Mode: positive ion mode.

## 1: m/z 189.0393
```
55.019[53.4] C3H3O+ loss of C4H6O5,
55.055[6.6] C4H7+ loss of C3H2O6,
56.965[28.9],
57.034[69.8] C3H5O+ loss of C4H4O5,
59.050[8.2] C3H7O+ loss of C4H2O5,
71.013[28.7] C3H3O2+ loss of C4H6O4,
71.050[4.2] C4H7O+ loss of C3H2O5,
73.029[21.2] C3H5O2+ loss of C4H4O4,
83.013[13.0] C4H3O2+ loss of C3H6O4,
84.960[6.7],
85.029[5.2] C4H5O2+ loss of C3H4O4,
87.045[45.2] C4H7O2+ loss of C3H2O4,
88.953[10.3],
89.024[8.7] C3H5O3+ loss of C4H4O3,
95.013[6.7] C5H3O2+ loss of C2H6O4,
101.024[100.0] C4H5O3+ loss of C3H4O3,
103.039[5.8] C4H7O3+ loss of C3H2O3,
111.008[6.1] C5H3O3+ loss of C2H6O3,
113.024[4.1] C5H5O3+ loss of C2H4O3,
115.039[97.4] C5H7O3+ loss of C2H2O3,
120.965[6.0],
121.973[4.0],
129.018[22.4] C5H5O4+ loss of C2H4O2,
143.034[11.9] C6H7O4+ loss of CH2O2,
157.013[99.6] C6H5O5+ loss of CH4O,
174.985[4.5],
175.024[11.2] C6H7O6+ loss of CH2,
189.039[9.1] C7H9O6+ precursor
```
Composition C7H9O6+; not identified further. (p = 1.00). Eluted at 4.1 min.

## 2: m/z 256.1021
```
55.019[23.9] C3H3O+,
56.965[11.0],
57.034[31.9] C3H5O+ loss of C5H13NO7,
57.071[6.4] C4H9+ loss of C4H9NO8,
59.050[7.5] C3H7O+ loss of C5H11NO7,
67.055[5.7] C5H7+ loss of C3H11NO8,
71.013[10.8] C3H3O2+ loss of C5H15NO6,
73.029[19.4] C3H5O2+ loss of C5H13NO6,
81.071[6.4] C6H9+ loss of C2H9NO8,
84.960[20.3],
85.029[7.7] C4H5O2+ loss of C4H13NO6,
87.045[13.5] C4H7O2+ loss of C4H11NO6,
101.024[23.8] C4H5O3+ loss of C4H13NO5,
115.039[33.0] C5H7O3+ loss of C3H11NO5,
124.040[100.0],
129.018[41.2] C5H5O4+ loss of C3H13NO4,
130.065[5.8],
143.034[20.3] C6H7O4+ loss of C2H11NO4,
155.082[7.8],
157.013[33.4] C6H5O5+ loss of C2H13NO3,
161.044[33.6] C6H9O5+ loss of C2H9NO3,
166.798[5.8],
171.029[14.0] C7H7O5+ loss of CH11NO3,
176.939[5.9],
189.039[71.7] C7H9O6+ loss of CH9NO2,
203.055[50.8] C8H11O6+ loss of 2 H2O + NH3,
232.929[6.1],
243.120[6.2]
```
Composition C8H18NO8+; not identified further. (p = 1.00). Eluted at 4.4 min.

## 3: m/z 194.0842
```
54.034[3.5],
55.055[28.7] C4H7+ loss of C3H9NO3S,
56.050[2.7],
56.965[11.5],
58.066[2.7],
62.991[33.1] CH3OS+ loss of C6H13NO2,
67.055[5.0] C5H7+ loss of C2H9NO3S,
71.952[2.4],
81.001[100.0] CH5O2S+ loss of C6H11NO,
82.066[29.0] C5H8N+ loss of C2H8O3S,
82.934[5.3],
84.081[15.5] C5H10N+ loss of C2H6O3S,
84.960[3.5],
91.055[2.9],
100.076[8.8] C5H10NO+ loss of C2H6O2S,
104.025[2.2],
106.066[2.6],
107.049[9.6] C7H7O+ loss of H9NO2S,
108.961[3.0],
118.954[2.3],
135.044[12.6],
141.970[2.9],
142.978[2.5],
148.079[4.2] C6H14NOS+ loss of CH2O2,
149.060[2.3],
162.058[99.2] C6H12NO2S+ loss of CH4O,
170.973[6.0],
180.069[13.3] C6H14NO3S+ loss of CH2
```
Likely formula C7H15NO3S ([M+H]+, ion C7H16NO3S+). (p = 0.83). Eluted at 3.8 min.

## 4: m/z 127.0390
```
53.039[20.5] C4H5+ loss of C2H2O3,
55.019[4.6] C3H3O+ loss of C3H4O2,
56.965[10.6],
57.071[4.1],
67.055[3.9],
67.935[8.8],
69.034[3.8] C4H5O+ loss of C2H2O2,
71.050[6.5] C4H7O+ loss of C2O2,
78.998[5.7],
79.055[9.7],
81.034[57.1] C5H5O+ loss of CH2O2,
81.045[8.1],
81.070[15.6],
82.066[4.3],
84.045[4.2],
84.960[19.2],
85.029[4.0] C4H5O2+ loss of C2H2O,
85.065[5.8],
85.964[11.7],
87.068[3.5],
95.013[6.7] C5H3O2+ loss of CH4O,
97.008[17.2],
99.004[35.9],
99.044[4.2] C5H7O2+ loss of CO,
99.092[3.9],
102.971[4.4],
109.029[68.1] C6H5O2+ loss of H2O,
127.039[100.0] C6H7O3+ precursor
```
Composition C6H7O3+; not identified further. (p = 0.99). Eluted at 4.8 min.

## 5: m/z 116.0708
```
55.055[6.3] C4H7+ loss of CH3NO2,
56.050[3.6],
56.966[43.3],
57.034[3.5],
57.055[2.6],
60.045[3.7],
63.049[2.6],
64.968[2.4],
67.079[2.6],
70.066[100.0] C4H8N+ loss of CH2O2,
71.014[3.8],
71.050[10.3] C4H7O+ loss of CH3NO,
73.909[2.4],
74.024[12.3] C2H4NO2+ loss of C3H6,
74.061[12.6] C3H8NO+ loss of C2H2O,
74.938[3.5],
75.027[14.4],
84.045[3.6],
88.076[14.0] C4H10NO+ loss of CO,
93.037[37.1],
98.061[5.3] C5H8NO+ loss of H2O,
99.045[4.1] C5H7O2+ loss of NH3,
113.901[2.9],
116.071[21.9] C5H10NO2+ precursor
```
Likely formula C5H9NO2 ([M+H]+, ion C5H10NO2+). (p = 0.95). Eluted at 5.0 min.
Structure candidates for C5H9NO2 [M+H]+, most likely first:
  Allylglycine, C=CCC(N)C(=O)O, p=0.11
  Proline, O=C(O)C1CCCN1, p=0.08
  3-amino-5-methyloxolan-2-one, CC1CC(N)C(=O)O1, p=0.04
  other, p=0.77

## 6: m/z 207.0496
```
55.019[25.0] C3H3O+ loss of C4H8O6,
56.965[49.3],
57.034[35.4] C3H5O+ loss of C4H6O6,
61.029[18.3] C2H5O2+ loss of C5H6O5,
67.055[21.5] C5H7+ loss of C2H4O7,
71.013[15.7] C3H3O2+ loss of C4H8O5,
71.050[16.3] C4H7O+ loss of C3H4O6,
72.938[13.1],
73.029[33.1] C3H5O2+ loss of C4H6O5,
81.071[14.4],
83.013[19.8] C4H3O2+ loss of C3H8O5,
84.960[21.4],
85.029[20.8] C4H5O2+ loss of C3H6O5,
87.008[13.3] C3H3O3+ loss of C4H8O4,
87.045[13.8] C4H7O2+ loss of C3H4O5,
91.055[12.9],
95.013[64.7] C5H3O2+ loss of C2H8O5,
97.008[14.3],
101.024[100.0] C4H5O3+ loss of C3H6O4,
105.070[11.8],
115.039[28.3] C5H7O3+ loss of C2H4O4,
119.086[12.4],
122.925[11.8],
127.039[34.1] C6H7O3+ loss of CH4O4,
129.018[18.3] C5H5O4+ loss of C2H6O3,
137.096[11.5],
157.013[22.4] C6H5O5+ loss of CH6O2,
189.007[12.8]
```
Composition C7H11O7+; not identified further. (p = 0.98). Eluted at 4.6 min.

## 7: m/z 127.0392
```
53.039[23.0] C4H5+ loss of C2H2O3,
55.019[6.7] C3H3O+ loss of C3H4O2,
55.055[2.9] C4H7+ loss of C2O3,
56.965[9.1],
57.034[4.4] C3H5O+ loss of C3H2O2,
60.987[3.4],
67.936[5.4],
69.034[14.1] C4H5O+ loss of C2H2O2,
71.050[7.4] C4H7O+ loss of C2O2,
78.998[3.3],
79.055[5.5],
81.034[48.3] C5H5O+ loss of CH2O2,
81.045[9.8],
81.070[13.9],
84.045[4.2],
84.960[17.4],
85.029[3.0] C4H5O2+ loss of C2H2O,
85.077[4.2],
85.964[8.1],
87.068[3.6],
95.013[5.2] C5H3O2+ loss of CH4O,
97.008[6.0],
99.004[10.8],
99.045[5.5] C5H7O2+ loss of CO,
102.971[3.3],
109.029[63.1] C6H5O2+ loss of H2O,
113.019[6.9],
127.039[100.0] C6H7O3+ precursor
```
Composition C6H7O3+; not identified further. (p = 0.99). Eluted at 4.0 min.

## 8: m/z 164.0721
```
55.055[14.5] C4H7+ loss of C2H7NO2S,
55.935[16.0],
56.965[18.6],
60.939[4.8],
61.011[40.2] C2H5S+ loss of C4H9NO2,
64.986[14.3],
70.066[100.0] C4H8N+ loss of C2H6O2S,
72.938[10.0],
82.066[10.7] C5H8N+ loss of CH6O2S,
82.997[31.4],
83.005[5.2],
84.960[10.1],
86.956[12.6],
86.964[6.8],
87.027[14.7] C4H7S+ loss of C2H7NO2,
88.040[12.3] C3H6NO2+ loss of C3H8S,
90.948[9.7],
91.055[7.4],
98.976[4.4],
105.037[11.4] C4H9OS+ loss of C2H5NO,
116.071[25.0] C5H10NO2+ loss of CH4S,
118.069[44.1] C5H12NS+ loss of CH2O2,
118.968[18.7],
119.086[6.8],
119.975[8.4],
133.032[48.6] C5H9O2S+ loss of CH5N,
146.030[5.6],
164.074[22.9] C6H14NO2S+ precursor
```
Composition C6H14NO2S+; not identified further. (p = 0.92). Eluted at 5.3 min.

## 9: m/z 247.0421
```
56.943[1.6],
56.966[5.4],
57.022[1.7],
57.034[1.9],
84.960[3.7],
86.930[1.6],
91.055[1.6],
98.976[1.9],
101.009[8.4],
109.102[1.6],
119.019[14.4],
132.958[2.0],
136.099[1.7],
144.998[2.1] CH5O8+ loss of C6H7Na,
149.048[2.1],
158.987[1.7],
167.032[2.8] C6H8NaO4+ loss of CH4O4,
168.998[5.2] C3H5O8+ loss of C4H7Na,
169.011[2.7] C5H6NaO5+ loss of C2H6O3,
187.009[3.7],
187.022[2.2] C5H8NaO6+ loss of C2H4O2,
189.069[1.6],
196.993[2.9],
215.004[5.2],
219.018[2.2],
219.090[2.1],
229.032[49.6] C7H10NaO7+ loss of H2O,
247.042[100.0] C7H12NaO8+ precursor
```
Likely formula C7H12O8 ([M+Na]+, ion C7H12NaO8+). (p = 0.96). Eluted at 4.3 min.
Structure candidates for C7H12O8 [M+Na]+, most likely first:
  2,3-dihydroxy-3-(3,4,5-trihydroxyoxolan-2-yl)propanoic acid, O=C(O)C(O)C(O)C1OC(O)C(O)C1O, p=0.11
  2,3,4,5,6-pentahydroxy-7-oxoheptanoic acid, O=CC(O)C(O)C(O)C(O)C(O)C(=O)O, p=0.09
  2,3,4,5-tetrahydroxyheptanedioic acid, O=C(O)CC(O)C(O)C(O)C(O)C(=O)O, p=0.06
  other, p=0.74

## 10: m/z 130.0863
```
56.050[3.9],
60.987[2.3],
78.998[5.6],
84.045[4.6] C4H6NO+ loss of C2H6O,
84.081[100.0] C5H10N+ loss of CH2O2,
88.953[2.8],
97.008[28.6],
120.024[4.3],
130.086[17.0] C6H12NO2+ precursor
```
Composition C6H12NO2+; not identified further. (p = 1.00). Eluted at 4.2 min.
Structure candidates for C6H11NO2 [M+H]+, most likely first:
  Pipecolic acid, O=C(O)C1CCCCN1, p=0.28
  2-iminohexanoic acid, CCCCC(=N)C(=O)O, p=0.04
  2-imino-3-methylpentanoic acid, CCC(C)C(=N)C(=O)O, p=0.03
  other, p=0.65

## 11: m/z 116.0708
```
56.050[5.2] C3H6N+ loss of C2H4O2,
56.966[32.9],
60.045[5.4] C2H6NO+ loss of C3H4O,
62.990[3.7],
64.037[2.4],
68.050[3.4],
70.029[5.2] C3H4NO+ loss of C2H6O,
70.066[100.0] C4H8N+ loss of CH2O2,
71.013[2.4],
71.050[11.0] C4H7O+ loss of CH3NO,
73.042[2.3],
74.024[13.7] C2H4NO2+ loss of C3H6,
74.061[14.5] C3H8NO+ loss of C2H2O,
74.938[2.6],
75.027[12.2],
76.015[2.6],
84.045[4.0],
85.029[2.7],
88.076[11.3] C4H10NO+ loss of CO,
89.089[2.6],
90.071[2.1],
93.037[28.0],
98.061[5.7] C5H8NO+ loss of H2O,
99.044[6.3] C5H7O2+ loss of NH3,
116.071[24.7] C5H10NO2+ precursor
```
Likely formula C5H9NO2 ([M+H]+, ion C5H10NO2+). (p = 0.95). Eluted at 4.6 min.
Structure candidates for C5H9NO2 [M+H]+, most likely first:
  Allylglycine, C=CCC(N)C(=O)O, p=0.11
  Proline, O=C(O)C1CCCN1, p=0.08
  3-amino-5-methyloxolan-2-one, CC1CC(N)C(=O)O1, p=0.04
  other, p=0.77

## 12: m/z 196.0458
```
51.941[2.2],
55.019[2.3],
55.055[20.6] C4H7+ loss of C2H7NO2S2,
56.966[3.7],
58.996[2.2],
61.011[11.7] C2H5S+ loss of C4H9NO2S,
67.936[2.8],
70.066[2.4],
71.991[72.6] C2H2NS+ loss of C4H12O2S,
72.938[2.4],
73.011[2.2],
75.986[2.7],
80.050[3.9],
82.066[2.9],
85.011[7.1] C4H5S+ loss of C2H9NO2S,
86.006[4.2] C3H4NS+ loss of C3H10O2S,
87.027[27.7] C4H7S+ loss of C2H7NO2S,
89.042[3.4],
98.061[2.3],
103.058[4.5] C5H11S+ loss of CH3NO2S,
113.964[3.2],
114.038[4.0] C5H8NS+ loss of CH6O2S,
128.053[5.6] C6H10NS+ loss of H4O2S,
130.032[4.4] C5H8NOS+ loss of CH6OS,
132.048[100.0] C5H10NOS+ loss of CH4OS,
139.070[5.3],
149.962[3.5],
172.977[2.1]
```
Composition C6H14NO2S2+; not identified further. (p = 0.99). Eluted at 4.9 min.

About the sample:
Sample origin: Arabidopsis thaliana
Instrument: Q Exactive
This injection: genotype: sulfotransferase 2a mutant; treatment: wounding; material: leaves; time: 1 h after wounding; extract: methanol-water (1:1); method: C18 reverse phase, positive ESI, Q Exactive; setting: far-red enriched light
Study: Athaliana WT mutant 0-6h positive mode
